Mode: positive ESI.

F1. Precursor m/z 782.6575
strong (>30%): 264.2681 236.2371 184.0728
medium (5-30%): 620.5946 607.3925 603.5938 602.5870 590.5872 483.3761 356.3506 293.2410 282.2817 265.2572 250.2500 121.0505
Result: Assigned ions: 602.5870 C40H76NO2+, 264.2681 C18H34N+, 236.2371 C16H30N+. [M+H]+ of HexCer 40:2;O2, C46H87NO8 (rule-based lipid annotation). Retention 7.0 min.

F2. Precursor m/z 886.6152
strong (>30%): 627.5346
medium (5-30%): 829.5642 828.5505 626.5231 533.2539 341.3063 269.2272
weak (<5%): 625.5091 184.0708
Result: No confident match or formula. Retention 5.8 min.

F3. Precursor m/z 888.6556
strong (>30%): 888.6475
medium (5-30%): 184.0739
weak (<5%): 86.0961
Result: Fragment formulas: 184.0739 C5H15NO4P+, 86.0961 C5H12N+. phosphatidylcholine; PC 44:7; C52H90NO8P; [M+H]+. Sum composition; the individual chains are not resolved. Retention 6.7 min.

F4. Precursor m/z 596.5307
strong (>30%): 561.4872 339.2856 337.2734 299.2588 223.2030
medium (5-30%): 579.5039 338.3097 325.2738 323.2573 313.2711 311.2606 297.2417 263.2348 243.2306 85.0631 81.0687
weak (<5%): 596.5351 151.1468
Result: Main product ions: 561.4872 C36H65O4+, 299.2588 C18H35O3+. The ion is C36H70NO5+. Likely class: Glycerolipids. Retention 6.7 min.

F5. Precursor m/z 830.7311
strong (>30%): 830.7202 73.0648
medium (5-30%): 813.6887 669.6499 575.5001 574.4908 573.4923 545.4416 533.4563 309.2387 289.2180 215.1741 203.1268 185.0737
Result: Main product ions: 669.6499 C46H85O2+, 575.5001 C37H67O4+, 533.4563 C34H61O4+, 73.0648 C4H9O+. The ion is C52H96NO6+. Likely class: Glycerolipids. Retention 7.7 min.

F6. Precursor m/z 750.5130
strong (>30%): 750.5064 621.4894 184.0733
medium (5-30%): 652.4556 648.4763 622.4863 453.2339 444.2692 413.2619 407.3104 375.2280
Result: Fragments: 648.4763 C38H67NO5P+, 621.4894 C41H65O4+, 444.2692 C19H43NO8P+, 375.2280 C19H36O5P+, 184.0733 C5H15NO4P+. Level 3: PC 34:6 | C42H72NO8P | [M+H]+. Retention 5.3 min.

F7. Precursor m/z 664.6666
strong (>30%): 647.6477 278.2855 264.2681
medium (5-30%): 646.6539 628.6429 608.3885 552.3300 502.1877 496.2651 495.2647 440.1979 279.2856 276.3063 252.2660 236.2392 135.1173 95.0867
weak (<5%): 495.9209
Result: Fragments: 278.2855 C19H36N+, 264.2681 C18H34N+, 135.1173 C10H15+. [M+H]+ of Cer 43:1;O2, C43H85NO3 (rule-based lipid annotation). Retention 7.5 min.

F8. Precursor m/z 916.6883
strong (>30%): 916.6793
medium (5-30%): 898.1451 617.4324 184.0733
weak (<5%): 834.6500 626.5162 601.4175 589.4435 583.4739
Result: Assigned ions: 834.6500 C53H89NO4P+, 617.4324 C37H62O5P+, 583.4739 C38H63O4+, 184.0733 C5H15NO4P+. Level 3: PC 46:7 | C54H94NO8P | [M+H]+. Sum composition; the individual chains are not resolved. Retention 7.0 min.

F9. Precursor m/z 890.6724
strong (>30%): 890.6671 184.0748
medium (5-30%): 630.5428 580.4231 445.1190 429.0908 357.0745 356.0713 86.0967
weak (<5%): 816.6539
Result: Peaks explained: 630.5428 C40H72NO4+, 184.0748 C12H10NO+, 86.0967 C5H12N+. Lipid: PC 44:6 (C52H92NO8P, [M+H]+). Only the total of carbons and double bonds is known. Retention 7.0 min.

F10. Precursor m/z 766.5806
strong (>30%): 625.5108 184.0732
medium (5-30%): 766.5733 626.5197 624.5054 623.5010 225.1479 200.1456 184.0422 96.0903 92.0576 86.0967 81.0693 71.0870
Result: Fragment formulas: 225.1479 C13H21O3+, 184.0732 C5H15NO4P+, 86.0967 C5H12N+, 81.0693 C6H9+. Level 3: PC O-36:5 | C44H80NO7P | [M+H]+. Sum composition; the individual chains are not resolved. Retention 6.2 min.

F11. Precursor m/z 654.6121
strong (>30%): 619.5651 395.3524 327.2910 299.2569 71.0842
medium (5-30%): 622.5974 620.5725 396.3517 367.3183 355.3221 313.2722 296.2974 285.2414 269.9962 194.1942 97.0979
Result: Fragments: 619.5651 C40H75O4+, 395.3524 C25H47O3+, 367.3183 C23H43O3+, 299.2569 C18H35O3+. The ion is C40H80NO5+. Likely class: Glycerolipids. Retention 7.2 min.

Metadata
Acquired on: 6560 Q-TOF LC/MS
Study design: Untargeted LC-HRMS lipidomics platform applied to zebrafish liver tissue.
Preparation in this study: Lipid extraction of zebrafish liver; LC-MS/MS on an Agilent 6560 ion mobility Q-TOF, MS2 acquisition of pooled QC samples.
Run details: run type: pooled QC
Study: Lipidomics of zebrafish liver tissues
MassIVE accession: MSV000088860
